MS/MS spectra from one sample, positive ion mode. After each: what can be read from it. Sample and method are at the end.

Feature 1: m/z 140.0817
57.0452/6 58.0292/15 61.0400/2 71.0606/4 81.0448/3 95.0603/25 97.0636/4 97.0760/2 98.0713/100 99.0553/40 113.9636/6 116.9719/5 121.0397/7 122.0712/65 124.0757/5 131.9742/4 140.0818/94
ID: Composition C6H10N3O+; not identified further. Class: Organonitrogen compounds. tR 2.7 min.
Fragment ions: 57.0452: C2H5N2+ | 58.0292: C2H4NO+ | 95.0603: C5H7N2+ | 98.0713: C4H8N3+ | 99.0553: C4H7N2O+ | 122.0712: C6H8N3+ | 140.0818: precursor

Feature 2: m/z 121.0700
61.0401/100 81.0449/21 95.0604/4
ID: Not annotated. tR 2.7 min.

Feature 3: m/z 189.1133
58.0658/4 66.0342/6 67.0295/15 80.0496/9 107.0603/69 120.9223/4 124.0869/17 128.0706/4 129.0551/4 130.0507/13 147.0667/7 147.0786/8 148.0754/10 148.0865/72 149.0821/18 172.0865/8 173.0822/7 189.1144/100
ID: Composition C10H13N4+; not identified further. tR 2.9 min.
Fragment ions: 58.0658: C3H8N+ | 66.0342: C4H4N+ | 67.0295: C3H3N2+ | 80.0496: C5H6N+ | 107.0603: C6H7N2+ | 124.0869: C6H10N3+ | 147.0667: C7H7N4+ | 147.0786: C8H9N3+• | 148.0865: C8H10N3+ | 149.0821: C7H9N4+ | 172.0865: C10H10N3+ | 173.0822: C9H9N4+ | 189.1144: precursor

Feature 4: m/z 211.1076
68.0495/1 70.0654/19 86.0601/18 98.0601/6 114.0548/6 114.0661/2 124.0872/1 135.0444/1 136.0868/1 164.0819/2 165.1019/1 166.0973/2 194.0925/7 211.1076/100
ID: Ion C10H15N2O3+, likely [M+H]+ of C10H14N2O3; structure open. Class: Carboxylic acids and derivatives. tR 2.9 min.
Fragment ions: 70.0654: C4H8N+ | 86.0601: C4H8NO+ | 98.0601: C5H8NO+ | 114.0548: C5H8NO2+ | 211.1076: precursor
Chance of each structure for C10H14N2O3 [M+H]+: Cyclic-Pro-hyp, O=C1C2CC(O)CN2C(=O)C2CCCN12 (0.37) | something else (0.63)

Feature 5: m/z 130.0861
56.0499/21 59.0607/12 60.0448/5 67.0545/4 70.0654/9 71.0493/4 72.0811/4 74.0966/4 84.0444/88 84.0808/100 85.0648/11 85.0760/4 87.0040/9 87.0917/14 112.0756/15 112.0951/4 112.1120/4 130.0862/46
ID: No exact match. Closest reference: 5-propyloxolan-2-one, CCCC1CCC(=O)O1 ([M+H]+ 129.0910), shifted by +0.9952 (+N -CH). Likely C6H11NO2, observed as [M+H]+. Treat the relationship as a lead only. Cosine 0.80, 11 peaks. tR 2.9 min.
Fragment ions: 56.0499: C3H6N+ | 70.0654: C4H8N+ | 71.0493: C4H7O+ | 84.0444: C4H6NO+ | 84.0808: C5H10N+ | 112.0756: C6H10NO+ | 130.0862: precursor

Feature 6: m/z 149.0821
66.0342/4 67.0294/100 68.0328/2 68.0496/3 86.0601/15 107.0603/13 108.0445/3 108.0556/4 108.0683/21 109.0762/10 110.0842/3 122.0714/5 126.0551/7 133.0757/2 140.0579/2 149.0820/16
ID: Composition C7H9N4+; not identified further. tR 2.9 min.
Fragment ions: 67.0294: C3H3N2+ | 107.0603: C6H7N2+ | 108.0683: C6H8N2+• | 109.0762: C6H9N2+ | 122.0714: C6H8N3+ | 149.0820: precursor
Chance of each structure for C7H8N4 [M+H]+: (2,6-dimethylpyrimidin-4-yl)cyanamide, Cc1cc(NC#N)nc(C)n1 (0.43) | (4,6-Dimethylpyrimidin-2-yl)cyanamide, Cc1cc(C)nc(NC#N)n1 (0.12) | 5,7-dimethyl-[1,2,4]triazolo[1,5-a]pyrimidine, Cc1cc(C)n2ncnc2n1 (0.09) | something else (0.36)

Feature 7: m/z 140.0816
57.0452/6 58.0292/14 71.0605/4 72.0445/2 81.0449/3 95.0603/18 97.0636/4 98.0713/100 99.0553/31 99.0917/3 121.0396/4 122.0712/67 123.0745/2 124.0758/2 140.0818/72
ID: Composition C6H10N3O+; not identified further. Class: Organonitrogen compounds. tR 3.0 min.
Fragment ions: 57.0452: C2H5N2+ | 58.0292: C2H4NO+ | 95.0603: C5H7N2+ | 98.0713: C4H8N3+ | 99.0553: C4H7N2O+ | 122.0712: C6H8N3+ | 140.0818: precursor

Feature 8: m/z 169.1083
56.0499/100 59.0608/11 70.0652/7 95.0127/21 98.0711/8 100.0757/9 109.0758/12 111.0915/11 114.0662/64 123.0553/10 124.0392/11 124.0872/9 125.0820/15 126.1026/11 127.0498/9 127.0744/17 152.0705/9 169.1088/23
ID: Composition C7H13N4O+; not identified further. tR 3.0 min.
Fragment ions: 56.0499: C3H6N+ | 59.0608: C2H7N2+ | 70.0652: C4H8N+ | 98.0711: C4H8N3+ | 100.0757: C5H10NO+ | 109.0758: C6H9N2+ | 111.0915: C6H11N2+ | 114.0662: C4H8N3O+ | 123.0553: C6H7N2O+ | 124.0872: C6H10N3+ | 125.0820: C5H9N4+ | 126.1026: C6H12N3+ | 169.1088: precursor

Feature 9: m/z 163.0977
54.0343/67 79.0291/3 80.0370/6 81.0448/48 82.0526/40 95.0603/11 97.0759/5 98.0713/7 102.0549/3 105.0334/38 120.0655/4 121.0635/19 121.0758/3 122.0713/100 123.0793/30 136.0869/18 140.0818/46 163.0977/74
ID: Composition C8H11N4+; not identified further. tR 3.0 min.
Fragment ions: 54.0343: C3H4N+ | 81.0448: C4H5N2+ | 95.0603: C5H7N2+ | 97.0759: C5H9N2+ | 98.0713: C4H8N3+ | 121.0635: C6H7N3+• | 122.0713: C6H8N3+ | 123.0793: C6H9N3+• | 136.0869: C7H10N3+ | 163.0977: precursor

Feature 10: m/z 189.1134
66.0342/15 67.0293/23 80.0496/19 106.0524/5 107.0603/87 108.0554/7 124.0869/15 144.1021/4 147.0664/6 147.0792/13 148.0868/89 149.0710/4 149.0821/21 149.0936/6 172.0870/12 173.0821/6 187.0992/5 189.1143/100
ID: Composition C10H13N4+; not identified further. tR 3.1 min.
Fragment ions: 66.0342: C4H4N+ | 67.0293: C3H3N2+ | 80.0496: C5H6N+ | 107.0603: C6H7N2+ | 108.0554: C5H6N3+ | 124.0869: C6H10N3+ | 147.0664: C7H7N4+ | 147.0792: C8H9N3+• | 148.0868: C8H10N3+ | 149.0821: C7H9N4+ | 172.0870: C10H10N3+ | 173.0821: C9H9N4+ | 189.1143: precursor

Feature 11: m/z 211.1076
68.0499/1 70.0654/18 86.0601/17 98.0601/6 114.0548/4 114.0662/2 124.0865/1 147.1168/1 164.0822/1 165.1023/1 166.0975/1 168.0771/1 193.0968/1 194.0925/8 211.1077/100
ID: Ion C10H15N2O3+, likely [M+H]+ of C10H14N2O3; structure open. Class: Carboxylic acids and derivatives. tR 3.1 min.
Fragment ions: 68.0499: C4H6N+ | 70.0654: C4H8N+ | 86.0601: C4H8NO+ | 98.0601: C5H8NO+ | 114.0548: C5H8NO2+ | 165.1023: C9H13N2O+ | 211.1077: precursor
Chance of each structure for C10H14N2O3 [M+H]+: Cyclic-Pro-hyp, O=C1C2CC(O)CN2C(=O)C2CCCN12 (0.37) | something else (0.63)

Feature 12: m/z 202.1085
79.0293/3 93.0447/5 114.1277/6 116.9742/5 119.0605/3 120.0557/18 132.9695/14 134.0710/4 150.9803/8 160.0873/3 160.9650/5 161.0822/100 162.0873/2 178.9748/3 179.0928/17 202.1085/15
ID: Composition C10H12N5+; not identified further. tR 3.1 min.
Fragment ions: 93.0447: C5H5N2+ | 120.0557: C6H6N3+ | 161.0822: C8H9N4+ | 202.1085: precursor

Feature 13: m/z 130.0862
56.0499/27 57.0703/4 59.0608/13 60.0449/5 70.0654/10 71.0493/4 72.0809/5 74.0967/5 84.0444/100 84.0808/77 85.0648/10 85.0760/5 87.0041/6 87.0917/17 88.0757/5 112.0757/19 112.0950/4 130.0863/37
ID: Level 3: related to the [M+H]+ ion of 5-propyloxolan-2-one, CCCC1CCC(=O)O1, with +N -CH (+0.9952 Da). So [M+H]+ of C6H11NO2. The link is tentative. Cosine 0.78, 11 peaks. tR 3.1 min.
Fragment ions: 56.0499: C3H6N+ | 70.0654: C4H8N+ | 71.0493: C4H7O+ | 84.0444: C4H6NO+ | 84.0808: C5H10N+ | 88.0757: C4H10NO+ | 112.0757: C6H10NO+ | 130.0863: precursor

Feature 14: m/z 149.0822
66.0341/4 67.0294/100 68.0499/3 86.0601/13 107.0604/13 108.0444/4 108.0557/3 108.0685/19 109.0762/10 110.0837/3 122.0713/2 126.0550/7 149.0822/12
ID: Composition C7H9N4+; not identified further. tR 3.2 min.
Fragment ions: 66.0341: C4H4N+ | 67.0294: C3H3N2+ | 107.0604: C6H7N2+ | 108.0685: C6H8N2+• | 109.0762: C6H9N2+ | 149.0822: precursor

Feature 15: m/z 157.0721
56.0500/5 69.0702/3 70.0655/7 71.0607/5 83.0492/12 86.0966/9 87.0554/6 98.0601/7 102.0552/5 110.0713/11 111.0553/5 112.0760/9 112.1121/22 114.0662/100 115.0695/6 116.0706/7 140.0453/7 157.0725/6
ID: Ion C5H9N4O2+, likely [M+H]+ of C5H8N4O2; structure open. tR 3.2 min.
Fragment ions: 56.0500: C3H6N+ | 70.0655: C4H8N+ | 71.0607: C3H7N2+ | 87.0554: C3H7N2O+ | 102.0552: C4H8NO2+ | 114.0662: C4H8N3O+ | 140.0453: C5H6N3O2+ | 157.0725: precursor

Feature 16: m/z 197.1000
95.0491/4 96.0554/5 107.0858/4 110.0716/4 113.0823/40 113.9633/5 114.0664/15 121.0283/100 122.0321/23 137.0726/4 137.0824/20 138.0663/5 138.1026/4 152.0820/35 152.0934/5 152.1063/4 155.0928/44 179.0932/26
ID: No confident match or formula. tR 3.2 min.

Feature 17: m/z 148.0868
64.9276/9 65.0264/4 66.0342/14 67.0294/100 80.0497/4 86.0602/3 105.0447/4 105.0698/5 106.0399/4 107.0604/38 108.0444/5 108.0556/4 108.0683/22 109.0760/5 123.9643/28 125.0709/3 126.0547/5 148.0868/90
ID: Composition C8H10N3+; not identified further. tR 3.2 min.
Fragment ions: 66.0342: C4H4N+ | 67.0294: C3H3N2+ | 106.0399: C5H4N3+ | 107.0604: C6H7N2+ | 108.0683: C6H8N2+• | 109.0760: C6H9N2+ | 148.0868: precursor

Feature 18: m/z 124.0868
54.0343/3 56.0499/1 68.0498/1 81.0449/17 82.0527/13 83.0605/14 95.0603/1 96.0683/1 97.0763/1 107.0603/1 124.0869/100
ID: Composition C6H10N3+; not identified further. tR 3.2 min.
Fragment ions: 54.0343: C3H4N+ | 56.0499: C3H6N+ | 68.0498: C4H6N+ | 81.0449: C4H5N2+ | 83.0605: C4H7N2+ | 95.0603: C5H7N2+ | 97.0763: C5H9N2+ | 107.0603: C6H7N2+ | 124.0869: precursor

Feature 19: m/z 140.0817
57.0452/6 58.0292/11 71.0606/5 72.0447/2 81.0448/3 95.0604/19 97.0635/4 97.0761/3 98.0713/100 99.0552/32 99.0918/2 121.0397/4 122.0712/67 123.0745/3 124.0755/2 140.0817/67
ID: Composition C6H10N3O+; not identified further. Class: Organonitrogen compounds. tR 3.2 min.
Fragment ions: 57.0452: C2H5N2+ | 58.0292: C2H4NO+ | 71.0606: C3H7N2+ | 95.0604: C5H7N2+ | 98.0713: C4H8N3+ | 99.0552: C4H7N2O+ | 122.0712: C6H8N3+ | 140.0817: precursor

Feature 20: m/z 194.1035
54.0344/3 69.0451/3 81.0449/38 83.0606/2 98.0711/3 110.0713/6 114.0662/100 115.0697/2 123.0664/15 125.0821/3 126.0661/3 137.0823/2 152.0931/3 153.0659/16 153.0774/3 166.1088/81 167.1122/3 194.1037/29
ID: Composition C8H12N5O+; not identified further. tR 3.2 min.
Fragment ions: 81.0449: C4H5N2+ | 110.0713: C5H8N3+ | 114.0662: C4H8N3O+ | 123.0664: C5H7N4+ | 166.1088: C7H12N5+ | 194.1037: precursor

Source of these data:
Mass spectrometer: Q Exactive
Method: C18 RP-UHPLC positive mode, Q Exactive
Run type: blank
Study: SEED Grants - - Urine
Keywords: GNPS, Urine, SEED Grants, Metabolomics
MassIVE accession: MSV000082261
